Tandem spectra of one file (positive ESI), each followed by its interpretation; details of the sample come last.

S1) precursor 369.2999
57.070 = 0.12 "C4H9+"
81.070 = 0.07 "C6H9+"
99.080 = 0.04 "C6H11O+"
109.101 = 0.03 "C8H13+"
127.112 = 0.26 "C8H15O+"
155.143 = 0.01 "C10H19O+"
202.078 = 0.03
369.300 = 1.00 "precursor"
Result: Composition C22H41O4+; not identified further. Likely class: Fatty Acyls. Possibly formed in the source. Confidence 1.00. tR 9.8 min. Collision energy 23.

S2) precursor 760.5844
184.073 = 1.00 "C5H15NO4P+"
202.078 = 0.04
299.062 = 0.08
301.060 = 0.06
431.086 = 0.05
505.103 = 0.04
760.582 = 0.21 "precursor"
Result: Level 3: PC 34:1 | C42H82NO8P | [M+H]+. Only the total of carbons and double bonds is known. tR 9.8 min. Collision energy 23.

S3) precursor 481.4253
57.070 = 0.03 "C4H9+"
67.054 = 0.01 "C5H7+"
71.086 = 0.02 "C5H11+"
81.070 = 0.04 "C6H9+"
83.086 = 0.02 "C6H11+"
85.101 = 0.02 "C6H13+"
89.060 = 0.01
95.086 = 0.03 "C7H11+"
97.101 = 0.01 "C7H13+"
99.080 = 0.02 "C6H11O+"
109.101 = 0.02 "C8H13+"
127.112 = 0.02 "C8H15O+"
137.132 = 0.01 "C10H17+"
155.143 = 0.05 "C10H19O+"
183.174 = 0.02 "C12H23O+"
201.989 = 0.01
211.206 = 0.03 "C14H27O+"
481.425 = 1.00 "precursor"
Result: Composition C30H57O4+; not identified further. Possibly formed in the source. Confidence 0.99. tR 9.8 min. Collision energy 23.

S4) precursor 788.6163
184.073 = 1.00 "C5H15NO4P+"
603.535 = 0.04 "C39H71O4+"
703.584 = 0.18
788.613 = 0.24 "precursor"
Result: Level 3: PC 36:1 | C44H86NO8P | [M+H]+. tR 9.8 min. Collision energy 23.

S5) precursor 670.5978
83.092 = 0.13
102.128 = 0.41
147.897 = 0.14
177.025 = 0.14
291.220 = 0.15
318.376 = 0.13
351.085 = 0.13
369.299 = 0.23 "C22H41O4+"
388.460 = 0.14
397.331 = 0.20 "C24H45O4+"
425.363 = 0.17 "C26H49O4+"
453.394 = 0.54 "C28H53O4+"
471.408 = 0.15
474.844 = 0.13
481.424 = 1.00 "C30H57O4+"
509.457 = 0.93 "C32H61O4+"
Result: Composition C40H80NO6+; not identified further. Likely class: Glycerolipids. Confidence 0.99. tR 9.9 min. Collision energy 23.

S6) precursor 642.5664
135.080 = 0.38 "C9H11O+"
156.046 = 0.20
191.106 = 0.30 "C12H15O2+"
222.252 = 0.21
228.964 = 0.31
255.770 = 0.22
325.180 = 0.27
363.957 = 0.21
369.300 = 0.32 "C22H41O4+"
397.331 = 0.58 "C24H45O4+"
419.687 = 0.19
425.364 = 0.76
453.394 = 1.00 "C28H53O4+"
475.248 = 0.30
481.424 = 0.95 "C30H57O4+"
528.169 = 0.23
Result: Best ion formula, uncertain: C38H76NO6+. tR 9.9 min. Collision energy 23.

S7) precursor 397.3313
57.070 = 0.08 "C4H9+"
59.049 = 0.01 "C3H7O+"
67.054 = 0.01 "C5H7+"
71.085 = 0.04 "C5H11+"
81.070 = 0.08 "C6H9+"
83.086 = 0.01 "C6H11+"
85.101 = 0.01 "C6H13+"
95.086 = 0.03 "C7H11+"
99.080 = 0.02 "C6H11O+"
109.101 = 0.02 "C8H13+"
127.112 = 0.11 "C8H15O+"
137.133 = 0.01 "C10H17+"
155.143 = 0.10 "C10H19O+"
225.185 = 0.01 "C14H25O2+"
228.967 = 0.01
253.216 = 0.01 "C16H29O2+"
397.331 = 1.00 "precursor"
Result: Composition C24H45O4+; not identified further. Likely class: Fatty Acyls. Possibly formed in the source. Confidence 0.99. tR 9.9 min. Collision energy 23.

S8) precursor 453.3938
57.070 = 0.04 "C4H9+"
71.085 = 0.02 "C5H11+"
81.070 = 0.08 "C6H9+"
82.035 = 0.01
83.086 = 0.02 "C6H11+"
85.101 = 0.02 "C6H13+"
95.086 = 0.04 "C7H11+"
99.080 = 0.01 "C6H11O+"
109.101 = 0.03 "C8H13+"
127.112 = 0.03 "C8H15O+"
133.085 = 0.01
155.143 = 0.04 "C10H19O+"
162.137 = 0.01
183.174 = 0.05 "C12H23O+"
202.090 = 0.02
228.964 = 0.02
336.410 = 0.01
453.393 = 1.00 "precursor"
Result: Composition C28H53O4+; not identified further. Possibly formed in the source. Confidence 0.94. tR 9.9 min. Collision energy 23.

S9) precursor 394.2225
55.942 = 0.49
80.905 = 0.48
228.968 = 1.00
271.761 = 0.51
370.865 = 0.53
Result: No confident match or formula. tR 9.9 min. Collision energy 23.

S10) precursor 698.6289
102.128 = 0.48
202.089 = 0.14
239.096 = 0.12
295.104 = 0.24
369.123 = 0.14
397.331 = 0.62 "C24H45O4+"
414.792 = 0.09
425.363 = 0.43 "C26H49O4+"
453.394 = 0.33 "C28H53O4+"
472.919 = 0.10
481.424 = 0.49 "C30H57O4+"
509.456 = 1.00 "C32H61O4+"
537.488 = 0.82 "C34H65O4+"
Result: Composition C42H84NO6+; not identified further. Likely class: Glycerolipids. Confidence 0.99. tR 9.9 min. Collision energy 23.

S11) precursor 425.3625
57.070 = 0.05 "C4H9+"
67.054 = 0.01 "C5H7+"
69.070 = 0.01 "C5H9+"
71.085 = 0.03 "C5H11+"
81.070 = 0.08 "C6H9+"
83.085 = 0.01 "C6H11+"
85.101 = 0.02 "C6H13+"
95.085 = 0.04 "C7H11+"
99.080 = 0.02 "C6H11O+"
109.101 = 0.01 "C8H13+"
127.112 = 0.05 "C8H15O+"
137.132 = 0.01 "C10H17+"
155.143 = 0.10 "C10H19O+"
183.174 = 0.03 "C12H23O+"
202.090 = 0.01
253.215 = 0.01
264.812 = 0.01
425.362 = 1.00 "precursor"
Result: Composition C26H49O4+; not identified further. Possibly formed in the source. Confidence 1.00. tR 10.0 min. Collision energy 23.

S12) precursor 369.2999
57.070 = 0.12 "C4H9+"
71.086 = 0.02 "C5H11+"
81.070 = 0.08 "C6H9+"
99.080 = 0.04 "C6H11O+"
109.101 = 0.03 "C8H13+"
127.112 = 0.23 "C8H15O+"
145.122 = 0.01 "C8H17O2+"
155.143 = 0.02 "C10H19O+"
225.185 = 0.01 "C14H25O2+"
369.300 = 1.00 "precursor"
Result: Composition C22H41O4+; not identified further. Likely class: Fatty Acyls. Possibly formed in the source. Confidence 1.00. tR 10.0 min. Collision energy 23.

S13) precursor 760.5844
184.073 = 1.00 "C5H15NO4P+"
299.062 = 0.08
301.060 = 0.04
431.087 = 0.06
505.107 = 0.04
760.583 = 0.22 "precursor"
Result: Level 3: PC 34:1 | C42H82NO8P | [M+H]+. Sum composition; the individual chains are not resolved. tR 10.0 min. Collision energy 23.

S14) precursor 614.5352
94.114 = 0.16
142.977 = 0.20
202.090 = 0.31
228.965 = 0.26
280.346 = 0.17
283.272 = 0.16
294.227 = 0.16 "C14H32NO5+"
397.332 = 0.54 "C24H45O4+"
425.362 = 1.00 "C26H49O4+"
453.394 = 0.79 "C28H53O4+"
486.569 = 0.18
Result: Best ion formula, uncertain: C36H72NO6+. tR 10.0 min. Collision energy 23.

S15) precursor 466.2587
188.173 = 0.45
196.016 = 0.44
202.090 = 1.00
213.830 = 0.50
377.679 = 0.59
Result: Unassigned. tR 10.0 min. Collision energy 23.

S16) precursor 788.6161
184.073 = 1.00 "C5H15NO4P+"
788.613 = 0.24 "precursor"
Result: [M+H]+ of PC 36:1, C44H86NO8P (rule-based lipid annotation). tR 10.0 min. Collision energy 23.

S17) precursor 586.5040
69.100 = 0.24
89.060 = 0.73
133.086 = 0.55
138.934 = 0.19
177.112 = 0.39
287.258 = 0.37 "C17H35O3+"
369.300 = 0.31 "C22H41O4+"
397.331 = 1.00 "C24H45O4+"
399.832 = 0.27
425.363 = 0.88 "C26H49O4+"
569.424 = 0.50
Result: Best ion formula, uncertain: C34H68NO6+. tR 10.1 min. Collision energy 23.

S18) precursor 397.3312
57.070 = 0.07 "C4H9+"
67.054 = 0.01 "C5H7+"
71.086 = 0.02 "C5H11+"
81.070 = 0.08 "C6H9+"
83.086 = 0.01 "C6H11+"
85.101 = 0.02 "C6H13+"
95.086 = 0.02 "C7H11+"
99.080 = 0.03 "C6H11O+"
109.101 = 0.02 "C8H13+"
127.112 = 0.11 "C8H15O+"
137.133 = 0.02 "C10H17+"
145.122 = 0.01 "C8H17O2+"
155.143 = 0.10 "C10H19O+"
173.154 = 0.01 "C10H21O2+"
397.331 = 1.00 "precursor"
Result: Composition C24H45O4+; not identified further. Likely class: Fatty Acyls. Possibly formed in the source. Confidence 0.99. tR 10.1 min. Collision energy 23.

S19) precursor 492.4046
135.081 = 1.00 "C9H11O+"
166.085 = 0.49 "C9H12NO2+"
209.117 = 0.61 "C12H17O3+"
228.963 = 0.88
323.319 = 0.56
Result: Composition C30H54NO4+; not identified further. Confidence 0.92. tR 10.1 min. Collision energy 23.

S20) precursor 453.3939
53.969 = 0.01
57.070 = 0.05 "C4H9+"
67.054 = 0.01 "C5H7+"
71.085 = 0.03 "C5H11+"
81.070 = 0.06 "C6H9+"
85.101 = 0.02 "C6H13+"
95.086 = 0.03 "C7H11+"
99.080 = 0.01 "C6H11O+"
109.101 = 0.03 "C8H13+"
123.117 = 0.02 "C9H15+"
124.044 = 0.01
127.112 = 0.02 "C8H15O+"
155.143 = 0.05 "C10H19O+"
183.174 = 0.04 "C12H23O+"
281.246 = 0.01
439.802 = 0.01
453.394 = 1.00 "precursor"
Result: Composition C28H53O4+; not identified further. Possibly formed in the source. Confidence 0.94. tR 10.1 min. Collision energy 23.

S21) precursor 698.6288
102.128 = 0.38
142.839 = 0.10
228.965 = 0.13
239.094 = 0.15
295.104 = 0.14
378.784 = 0.10
397.332 = 0.48 "C24H45O4+"
425.363 = 0.33 "C26H49O4+"
453.394 = 0.29 "C28H53O4+"
481.425 = 0.43 "C30H57O4+"
509.456 = 1.00 "C32H61O4+"
537.488 = 0.79 "C34H65O4+"
550.366 = 0.14
576.884 = 0.10
579.535 = 0.10 "C37H71O4+"
655.229 = 0.12
Result: Composition C42H84NO6+; not identified further. Likely class: Glycerolipids. Confidence 0.99. tR 10.1 min. Collision energy 23.

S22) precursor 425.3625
57.070 = 0.03 "C4H9+"
67.054 = 0.01 "C5H7+"
71.086 = 0.02 "C5H11+"
81.070 = 0.08 "C6H9+"
83.086 = 0.01 "C6H11+"
85.101 = 0.02 "C6H13+"
95.086 = 0.03 "C7H11+"
99.080 = 0.02 "C6H11O+"
109.101 = 0.02 "C8H13+"
127.112 = 0.05 "C8H15O+"
137.133 = 0.01 "C10H17+"
155.143 = 0.07 "C10H19O+"
183.174 = 0.04 "C12H23O+"
203.993 = 0.01
228.968 = 0.01
425.362 = 1.00 "precursor"
Result: Composition C26H49O4+; not identified further. Confidence 1.00. tR 10.1 min. Collision energy 23.

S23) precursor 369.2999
57.070 = 0.14 "C4H9+"
71.086 = 0.01 "C5H11+"
81.070 = 0.06 "C6H9+"
99.080 = 0.04 "C6H11O+"
109.101 = 0.03 "C8H13+"
127.112 = 0.22 "C8H15O+"
145.122 = 0.01 "C8H17O2+"
202.089 = 0.01
225.185 = 0.01 "C14H25O2+"
369.300 = 1.00 "precursor"
Result: Composition C22H41O4+; not identified further. Likely class: Fatty Acyls. Possibly formed in the source. Confidence 1.00. tR 10.1 min. Collision energy 23.

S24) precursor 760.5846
184.073 = 1.00 "C5H15NO4P+"
299.062 = 0.09
301.058 = 0.06
431.088 = 0.05
505.106 = 0.06
760.582 = 0.22 "precursor"
Result: Likely formula C42H82NO8P ([M+H]+, ion C42H83NO8P+). Likely class: Glycerophospholipids. Confidence 0.94. tR 10.2 min. Collision energy 23.

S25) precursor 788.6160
184.073 = 1.00 "C5H15NO4P+"
491.371 = 0.05
603.536 = 0.04 "C39H71O4+"
788.612 = 0.25 "precursor"
Result: PC 36:1, C44H86NO8P, [M+H]+; phosphatidylcholine by its class-specific fragments. tR 10.2 min. Collision energy 23.

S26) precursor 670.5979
87.909 = 0.17
102.128 = 0.35
130.090 = 0.19
150.901 = 0.16
156.816 = 0.16
221.880 = 0.17
228.962 = 0.21
334.227 = 0.17
369.299 = 0.27 "C22H41O4+"
397.332 = 0.20
425.364 = 0.36
453.395 = 0.63 "C28H53O4+"
461.717 = 0.20
481.425 = 0.56 "C30H57O4+"
509.456 = 1.00 "C32H61O4+"
Result: Composition C40H80NO6+; not identified further. Likely class: Glycerolipids. Confidence 0.99. tR 10.2 min. Collision energy 23.

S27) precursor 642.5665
102.128 = 0.27
109.923 = 0.16
133.065 = 0.20 "C9H9O+"
135.081 = 0.34 "C9H11O+"
157.919 = 0.19
191.106 = 0.23 "C12H15O2+"
381.891 = 0.22
397.332 = 0.32 "C24H45O4+"
425.363 = 0.58 "C26H49O4+"
453.393 = 1.00 "C28H53O4+"
481.426 = 0.62 "C30H57O4+"
Result: Composition C38H76NO6+; not identified further. Likely class: Glycerolipids. Confidence 1.00. tR 10.2 min. Collision energy 23.

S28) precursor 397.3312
57.070 = 0.06 "C4H9+"
67.054 = 0.01 "C5H7+"
71.085 = 0.02 "C5H11+"
81.070 = 0.09 "C6H9+"
83.085 = 0.01 "C6H11+"
85.101 = 0.01 "C6H13+"
95.085 = 0.02 "C7H11+"
99.080 = 0.02 "C6H11O+"
109.101 = 0.02 "C8H13+"
127.112 = 0.12 "C8H15O+"
137.133 = 0.02 "C10H17+"
145.122 = 0.01 "C8H17O2+"
155.143 = 0.11 "C10H19O+"
173.154 = 0.01 "C10H21O2+"
202.066 = 0.01
397.331 = 1.00 "precursor"
Result: Composition C24H45O4+; not identified further. Likely class: Fatty Acyls. Possibly formed in the source. Confidence 0.99. tR 10.2 min. Collision energy 23.

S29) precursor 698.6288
102.128 = 0.50
120.835 = 0.13
202.078 = 0.76
239.095 = 0.18
295.103 = 0.16
314.012 = 0.12
369.123 = 0.18
397.331 = 0.39 "C24H45O4+"
425.363 = 0.32 "C26H49O4+"
453.393 = 0.24 "C28H53O4+"
455.205 = 0.14
481.425 = 0.36 "C30H57O4+"
509.458 = 1.00 "C32H61O4+"
537.487 = 0.73 "C34H65O4+"
673.895 = 0.13
Result: Composition C42H84NO6+; not identified further. Likely class: Glycerolipids. Confidence 0.97. tR 10.3 min. Collision energy 23.

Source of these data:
Organism: Homo sapiens
MS platform: Thermo Orbitrap Exploris 240
Preparation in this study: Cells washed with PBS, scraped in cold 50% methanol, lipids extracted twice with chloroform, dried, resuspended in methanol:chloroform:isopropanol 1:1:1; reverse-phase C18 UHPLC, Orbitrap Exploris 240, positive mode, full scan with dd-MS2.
Treatment: HCMV infection (TB40/E-GFP)
Strain: HFF-hTERT fibroblasts
Time: 48 hours post infection
Material: cultured fibroblast cells
Run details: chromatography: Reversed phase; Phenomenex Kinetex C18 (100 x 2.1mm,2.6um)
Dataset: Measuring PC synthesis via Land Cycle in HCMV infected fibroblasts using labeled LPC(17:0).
